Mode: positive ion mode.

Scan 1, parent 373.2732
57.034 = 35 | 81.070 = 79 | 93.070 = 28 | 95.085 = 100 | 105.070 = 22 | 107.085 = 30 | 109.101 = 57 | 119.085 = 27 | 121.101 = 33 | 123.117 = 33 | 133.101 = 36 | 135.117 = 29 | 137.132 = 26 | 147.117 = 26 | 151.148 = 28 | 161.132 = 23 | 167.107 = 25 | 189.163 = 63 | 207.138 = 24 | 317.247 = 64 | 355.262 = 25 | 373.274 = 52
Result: Composition C24H37O3+; not identified further. Retention time: 413 s.
Fragment ions: 57.034 C3H5O+; 81.070 C6H9+; 93.070 C7H9+; 95.085 C7H11+; 105.070 C8H9+; 107.085 C8H11+; 109.101 C8H13+; 119.085 C9H11+; 121.101 C9H13+; 123.117 C9H15+; 133.101 C10H13+; 135.117 C10H15+; 137.132 C10H17+; 147.117 C11H15+; 151.148 C11H19+; 161.132 C12H17+; 167.107 C10H15O2+; 189.163 C14H21+; 207.138 C13H19O2+; 317.247 C21H33O2+; 355.262 C24H35O2+; 373.274 precursor

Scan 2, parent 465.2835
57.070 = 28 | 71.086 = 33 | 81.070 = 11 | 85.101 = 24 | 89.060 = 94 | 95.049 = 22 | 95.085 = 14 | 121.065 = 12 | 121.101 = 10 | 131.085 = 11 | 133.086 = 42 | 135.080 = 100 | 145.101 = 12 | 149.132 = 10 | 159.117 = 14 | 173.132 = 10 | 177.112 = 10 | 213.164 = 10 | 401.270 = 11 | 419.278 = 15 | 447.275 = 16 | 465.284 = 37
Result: Ion C26H41O7+; neutral C26H40O7, RDBE 7; structure open. Retention time: 437 s.
Fragment ions: 57.070 C4H9+; 71.086 C5H11+; 81.070 C6H9+; 85.101 C6H13+; 95.049 C6H7O+; 95.085 C7H11+; 121.065 C8H9O+; 121.101 C9H13+; 131.085 C10H11+; 135.080 C9H11O+; 145.101 C11H13+; 149.132 C11H17+; 159.117 C12H15+; 173.132 C13H17+; 213.164 C16H21+; 419.278 C25H39O5+; 447.275 C26H39O6+; 465.284 precursor

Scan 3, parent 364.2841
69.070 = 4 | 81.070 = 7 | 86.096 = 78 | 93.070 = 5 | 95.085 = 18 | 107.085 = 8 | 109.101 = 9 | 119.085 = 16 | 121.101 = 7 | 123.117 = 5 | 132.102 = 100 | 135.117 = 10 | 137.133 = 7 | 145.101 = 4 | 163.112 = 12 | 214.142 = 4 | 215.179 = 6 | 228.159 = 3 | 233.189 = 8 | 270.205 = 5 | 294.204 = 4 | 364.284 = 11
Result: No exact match. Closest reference: FA 16:2 amide of leucine ([M+H]+ 366.3003), shifted by -2.0157 (-H2). So [M+H]+ of C22H37NO3. The formula is firmer than the structure. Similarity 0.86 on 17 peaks. Retention time: 452 s.
Fragment ions: 69.070 C5H9+; 81.070 C6H9+; 86.096 C5H12N+; 93.070 C7H9+; 95.085 C7H11+; 107.085 C8H11+; 109.101 C8H13+; 119.085 C9H11+; 121.101 C9H13+; 123.117 C9H15+; 132.102 C6H14NO2+; 135.117 C10H15+; 137.133 C10H17+; 145.101 C11H13+; 215.179 C16H23+; 233.189 C16H25O+; 364.284 precursor

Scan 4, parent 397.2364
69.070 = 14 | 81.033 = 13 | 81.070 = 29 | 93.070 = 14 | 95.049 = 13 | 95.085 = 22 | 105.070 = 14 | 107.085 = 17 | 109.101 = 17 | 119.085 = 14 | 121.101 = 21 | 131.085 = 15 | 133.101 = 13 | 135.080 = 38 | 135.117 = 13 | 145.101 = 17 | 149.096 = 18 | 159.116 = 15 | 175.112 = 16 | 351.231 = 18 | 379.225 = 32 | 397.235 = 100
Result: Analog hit: FA 18:2;O3 | [M+H-2H2O]+ | delta +104.0262 | +C7H4O. That gives C25H33O4+. The scaffold is a hypothesis. Retention time: 445 s.
Fragment ions: 69.070 C5H9+; 81.070 C6H9+; 93.070 C7H9+; 95.049 C6H7O+; 95.085 C7H11+; 105.070 C8H9+; 107.085 C8H11+; 109.101 C8H13+; 119.085 C9H11+; 121.101 C9H13+; 131.085 C10H11+; 133.101 C10H13+; 135.080 C9H11O+; 135.117 C10H15+; 145.101 C11H13+; 149.096 C10H13O+; 159.116 C12H15+; 351.231 C24H31O2+; 379.225 C25H31O3+; 397.235 precursor

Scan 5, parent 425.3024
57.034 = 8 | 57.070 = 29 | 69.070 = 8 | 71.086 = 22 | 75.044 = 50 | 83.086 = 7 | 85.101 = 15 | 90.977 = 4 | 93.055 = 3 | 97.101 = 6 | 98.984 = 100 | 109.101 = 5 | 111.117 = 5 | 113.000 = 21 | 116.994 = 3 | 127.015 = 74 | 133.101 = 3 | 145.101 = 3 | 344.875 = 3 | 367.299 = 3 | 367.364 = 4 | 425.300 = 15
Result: Likely formula C21H45O6P ([M+H]+, ion C21H46O6P+). Likely class: Glycerophospholipids. Retention time: 456 s.
Candidates for C21H45O6P [M+H]+, with the chance of each: 0.16 CCCCCCCCCCCCCCCCOCC(O)COP(=O)(O)OCC (in silico); 0.84 not listed
Fragment ions: 57.034 C3H5O+; 57.070 C4H9+; 69.070 C5H9+; 71.086 C5H11+; 75.044 C3H7O2+; 83.086 C6H11+; 85.101 C6H13+; 97.101 C7H13+; 98.984 H4O4P+; 109.101 C8H13+; 111.117 C8H15+; 113.000 CH6O4P+; 127.015 C2H8O4P+; 425.300 precursor

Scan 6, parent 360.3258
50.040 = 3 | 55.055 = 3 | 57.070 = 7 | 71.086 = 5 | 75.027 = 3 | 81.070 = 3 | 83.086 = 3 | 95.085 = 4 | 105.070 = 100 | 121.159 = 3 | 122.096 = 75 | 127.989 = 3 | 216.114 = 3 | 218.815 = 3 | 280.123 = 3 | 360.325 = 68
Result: Likely formula C24H41NO ([M+H]+, ion C24H42NO+). Likely class: Fatty Acyls. Retention time: 515 s.
Candidates for C24H41NO [M+H]+, with the chance of each: 0.30 C16 0 N-Acyl 2-phenylethylamine, CCCCCCCCCCCCCCCC(=O)NCCc1ccccc1; 0.70 not listed
Fragment ions: 57.070 C4H9+; 71.086 C5H11+; 105.070 C8H9+; 122.096 C8H12N+; 360.325 precursor

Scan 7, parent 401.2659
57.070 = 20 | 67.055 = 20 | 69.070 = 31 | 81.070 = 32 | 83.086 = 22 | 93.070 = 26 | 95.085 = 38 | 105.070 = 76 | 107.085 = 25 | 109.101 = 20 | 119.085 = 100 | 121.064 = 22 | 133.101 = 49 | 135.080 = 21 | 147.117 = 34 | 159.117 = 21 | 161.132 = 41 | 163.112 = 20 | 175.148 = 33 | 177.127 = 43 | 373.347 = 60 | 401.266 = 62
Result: Likely formula C23H38O4 ([M+Na]+, ion C23H38NaO4+). Retention time: 509 s.
Fragment ions: 57.070 C4H9+; 67.055 C5H7+; 69.070 C5H9+; 81.070 C6H9+; 83.086 C6H11+; 93.070 C7H9+; 95.085 C7H11+; 105.070 C8H9+; 107.085 C8H11+; 109.101 C8H13+; 119.085 C9H11+; 121.064 C8H9O+; 133.101 C10H13+; 135.080 C9H11O+; 147.117 C11H15+; 159.117 C12H15+; 161.132 C12H17+; 163.112 C11H15O+; 175.148 C13H19+; 177.127 C12H17O+; 401.266 precursor

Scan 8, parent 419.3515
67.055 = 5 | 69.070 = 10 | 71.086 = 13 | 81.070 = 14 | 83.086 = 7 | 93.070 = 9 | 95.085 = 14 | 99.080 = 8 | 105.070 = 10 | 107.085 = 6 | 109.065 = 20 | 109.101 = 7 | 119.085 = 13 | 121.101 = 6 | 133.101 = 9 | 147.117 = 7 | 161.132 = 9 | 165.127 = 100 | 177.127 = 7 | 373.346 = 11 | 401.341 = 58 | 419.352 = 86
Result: Composition C27H47O3+; not identified further. Retention time: 509 s.
Fragment ions: 67.055 C5H7+; 69.070 C5H9+; 71.086 C5H11+; 81.070 C6H9+; 83.086 C6H11+; 93.070 C7H9+; 95.085 C7H11+; 99.080 C6H11O+; 105.070 C8H9+; 107.085 C8H11+; 109.065 C7H9O+; 109.101 C8H13+; 119.085 C9H11+; 121.101 C9H13+; 133.101 C10H13+; 147.117 C11H15+; 161.132 C12H17+; 165.127 C11H17O+; 177.127 C12H17O+; 373.346 C26H45O+; 401.341 C27H45O2+; 419.352 precursor

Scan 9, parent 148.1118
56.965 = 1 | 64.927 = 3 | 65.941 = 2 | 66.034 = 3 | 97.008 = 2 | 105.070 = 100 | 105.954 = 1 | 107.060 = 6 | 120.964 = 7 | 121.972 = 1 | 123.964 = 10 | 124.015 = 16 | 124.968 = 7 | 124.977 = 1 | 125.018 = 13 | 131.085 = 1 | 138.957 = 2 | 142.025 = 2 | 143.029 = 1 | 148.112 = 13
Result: Composition C10H14N+; not identified further. Retention time: 716 s.
Fragment ions: 105.070 C8H9+; 148.112 precursor

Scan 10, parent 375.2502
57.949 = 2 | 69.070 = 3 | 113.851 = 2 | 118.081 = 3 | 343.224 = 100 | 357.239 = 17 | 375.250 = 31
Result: Likely formula C21H36O4 ([M+Na]+, ion C21H36NaO4+). Retention time: 443 s.
Fragment ions: 343.224 C20H32NaO3+; 357.239 C21H34NaO3+; 375.250 precursor

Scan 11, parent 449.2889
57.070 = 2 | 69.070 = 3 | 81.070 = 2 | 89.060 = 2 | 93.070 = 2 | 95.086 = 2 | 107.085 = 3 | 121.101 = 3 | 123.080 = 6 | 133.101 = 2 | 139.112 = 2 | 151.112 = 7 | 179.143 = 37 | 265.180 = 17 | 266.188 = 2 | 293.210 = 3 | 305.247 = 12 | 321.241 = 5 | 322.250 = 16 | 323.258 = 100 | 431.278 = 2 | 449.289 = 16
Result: Best ion formula, uncertain: C26H41O6+. Retention time: 414 s.
Fragment ions: 123.080 C8H11O+; 151.112 C10H15O+; 179.143 C12H19O+; 265.180 C16H25O3+; 305.247 C20H33O2+; 321.241 C20H33O3+; 322.250 C20H34O3+•; 323.258 C20H35O3+; 449.289 precursor

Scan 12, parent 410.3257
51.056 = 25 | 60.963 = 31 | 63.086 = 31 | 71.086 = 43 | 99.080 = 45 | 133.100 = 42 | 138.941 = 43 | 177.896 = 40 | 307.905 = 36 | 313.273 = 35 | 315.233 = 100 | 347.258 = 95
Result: Composition C24H44NO4+; not identified further. Retention time: 447 s.
Fragment ions: 71.086 C5H11+; 99.080 C6H11O+; 133.100 C10H13+; 313.273 C19H37O3+; 315.233 C21H31O2+; 347.258 C22H35O3+

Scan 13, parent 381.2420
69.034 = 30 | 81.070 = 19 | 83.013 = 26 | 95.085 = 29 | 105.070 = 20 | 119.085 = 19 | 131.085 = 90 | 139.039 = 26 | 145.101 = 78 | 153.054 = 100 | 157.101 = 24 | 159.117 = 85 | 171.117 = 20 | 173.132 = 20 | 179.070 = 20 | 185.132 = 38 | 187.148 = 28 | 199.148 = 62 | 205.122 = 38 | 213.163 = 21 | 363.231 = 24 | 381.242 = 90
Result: Composition C25H33O3+; not identified further. Retention time: 464 s.
Fragment ions: 69.034 C4H5O+; 81.070 C6H9+; 83.013 C4H3O2+; 95.085 C7H11+; 105.070 C8H9+; 119.085 C9H11+; 131.085 C10H11+; 139.039 C7H7O3+; 145.101 C11H13+; 153.054 C8H9O3+; 157.101 C12H13+; 159.117 C12H15+; 171.117 C13H15+; 173.132 C13H17+; 179.070 C10H11O3+; 185.132 C14H17+; 187.148 C14H19+; 199.148 C15H19+; 205.122 C13H17O2+; 213.163 C16H21+; 363.231 C25H31O2+; 381.242 precursor

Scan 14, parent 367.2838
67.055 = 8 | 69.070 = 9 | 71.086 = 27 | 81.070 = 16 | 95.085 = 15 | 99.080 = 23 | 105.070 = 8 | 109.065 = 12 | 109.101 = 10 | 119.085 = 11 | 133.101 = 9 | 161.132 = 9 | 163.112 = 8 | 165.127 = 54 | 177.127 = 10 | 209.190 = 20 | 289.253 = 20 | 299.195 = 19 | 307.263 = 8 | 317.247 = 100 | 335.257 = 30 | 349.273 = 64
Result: Composition C22H39O4+; not identified further. Retention time: 466 s.
Fragment ions: 67.055 C5H7+; 69.070 C5H9+; 71.086 C5H11+; 81.070 C6H9+; 95.085 C7H11+; 99.080 C6H11O+; 105.070 C8H9+; 109.065 C7H9O+; 109.101 C8H13+; 119.085 C9H11+; 133.101 C10H13+; 161.132 C12H17+; 163.112 C11H15O+; 165.127 C11H17O+; 177.127 C12H17O+; 209.190 C14H25O+; 289.253 C20H33O+; 307.263 C20H35O2+; 317.247 C21H33O2+; 335.257 C21H35O3+; 349.273 C22H37O3+

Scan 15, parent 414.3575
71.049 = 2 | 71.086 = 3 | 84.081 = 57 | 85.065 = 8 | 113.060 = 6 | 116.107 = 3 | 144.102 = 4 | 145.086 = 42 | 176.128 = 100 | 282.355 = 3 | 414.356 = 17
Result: Best ion formula, uncertain: C24H48NO4+. Retention time: 514 s.
Fragment ions: 84.081 C5H10N+; 85.065 C5H9O+; 113.060 C6H9O2+; 144.102 C7H14NO2+; 145.086 C7H13O3+; 176.128 C8H18NO3+; 414.356 precursor

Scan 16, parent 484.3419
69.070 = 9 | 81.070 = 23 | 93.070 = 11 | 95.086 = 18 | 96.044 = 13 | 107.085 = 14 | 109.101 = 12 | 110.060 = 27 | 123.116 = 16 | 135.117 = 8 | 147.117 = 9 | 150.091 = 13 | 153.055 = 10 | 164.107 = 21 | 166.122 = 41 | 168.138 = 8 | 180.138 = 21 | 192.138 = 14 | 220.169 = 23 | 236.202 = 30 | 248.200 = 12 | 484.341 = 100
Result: Composition C30H46NO4+; not identified further. Likely class: Prenol lipids. Retention time: 446 s.
Fragment ions: 69.070 C5H9+; 81.070 C6H9+; 93.070 C7H9+; 95.086 C7H11+; 96.044 C5H6NO+; 107.085 C8H11+; 109.101 C8H13+; 110.060 C6H8NO+; 123.116 C9H15+; 135.117 C10H15+; 147.117 C11H15+; 150.091 C9H12NO+; 153.055 C8H9O3+; 164.107 C10H14NO+; 166.122 C10H16NO+; 168.138 C10H18NO+; 180.138 C11H18NO+; 192.138 C12H18NO+; 220.169 C14H22NO+; 236.202 C15H26NO+; 248.200 C16H26NO+; 484.341 precursor

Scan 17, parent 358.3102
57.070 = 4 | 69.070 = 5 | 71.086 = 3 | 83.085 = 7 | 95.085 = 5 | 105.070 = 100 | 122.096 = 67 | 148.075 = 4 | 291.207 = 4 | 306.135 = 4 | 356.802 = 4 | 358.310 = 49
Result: Likely formula C24H39NO ([M+H]+, ion C24H40NO+). Retention time: 499 s.
Fragment ions: 69.070 C5H9+; 83.085 C6H11+; 95.085 C7H11+; 105.070 C8H9+; 122.096 C8H12N+; 148.075 C9H10NO+; 358.310 precursor

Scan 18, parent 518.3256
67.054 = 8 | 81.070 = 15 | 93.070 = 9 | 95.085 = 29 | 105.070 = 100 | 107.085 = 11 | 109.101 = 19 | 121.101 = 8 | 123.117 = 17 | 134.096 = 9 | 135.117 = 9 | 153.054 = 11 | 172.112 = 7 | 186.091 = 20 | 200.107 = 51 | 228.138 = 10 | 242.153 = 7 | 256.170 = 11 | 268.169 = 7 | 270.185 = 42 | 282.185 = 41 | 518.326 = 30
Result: Likely formula C33H43NO4 ([M+H]+, ion C33H44NO4+). Likely class: Prenol lipids. Retention time: 451 s.
Candidates for C33H43NO4 [M+H]+, with the chance of each: 0.47 Sarcotrine B, CC(=CC=CC(C)CCC=C(C)CC1OC(=O)C(C)=C1O)CCCC1=CCN(CCc2ccccc2)C1=O; 0.53 not listed
Fragment ions: 67.054 C5H7+; 81.070 C6H9+; 93.070 C7H9+; 95.085 C7H11+; 105.070 C8H9+; 107.085 C8H11+; 109.101 C8H13+; 121.101 C9H13+; 123.117 C9H15+; 134.096 C9H12N+; 135.117 C10H15+; 153.054 C8H9O3+; 172.112 C12H14N+; 186.091 C12H12NO+; 200.107 C13H14NO+; 228.138 C15H18NO+; 242.153 C16H20NO+; 256.170 C17H22NO+; 268.169 C18H22NO+; 270.185 C18H24NO+; 282.185 C19H24NO+; 518.326 precursor

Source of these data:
Source given for the study: environmental samples
Mass spectrometer: Q Exactive
Method: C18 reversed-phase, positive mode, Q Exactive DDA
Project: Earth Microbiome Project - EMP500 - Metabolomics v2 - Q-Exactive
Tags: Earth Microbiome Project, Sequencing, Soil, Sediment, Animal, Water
